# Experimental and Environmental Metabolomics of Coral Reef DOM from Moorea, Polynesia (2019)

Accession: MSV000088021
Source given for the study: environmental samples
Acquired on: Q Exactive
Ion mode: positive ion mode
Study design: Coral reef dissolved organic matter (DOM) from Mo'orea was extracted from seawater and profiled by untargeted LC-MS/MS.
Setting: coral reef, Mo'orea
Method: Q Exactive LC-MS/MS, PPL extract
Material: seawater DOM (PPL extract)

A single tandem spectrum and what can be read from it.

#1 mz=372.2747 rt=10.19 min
87.044 / 696 <C4H7O2+>
107.086 / 96 <C8H11+>
114.092 / 77
119.049 / 97 <C8H7O+>
121.065 / 276 <C8H9O+>
135.080 / 457 <C9H11O+>
145.065 / 72 <C10H9O+>
147.080 / 266 <C10H11O+>
161.096 / 69 <C11H13O+>
163.076 / 95 <C10H11O2+>
165.091 / 139 <C10H13O2+>
179.107 / 96 <C11H15O2+>
189.091 / 66 <C12H13O2+>
207.102 / 938
247.206 / 67 <C17H27O+>
283.263 / 1000 <C18H35O2+>
319.227 / 391 <C20H31O3+>
354.264 / 93 <C20H36NO4+>
Call: Best ion formula, uncertain: C20H38NO5+. Estimated probability 0.84.
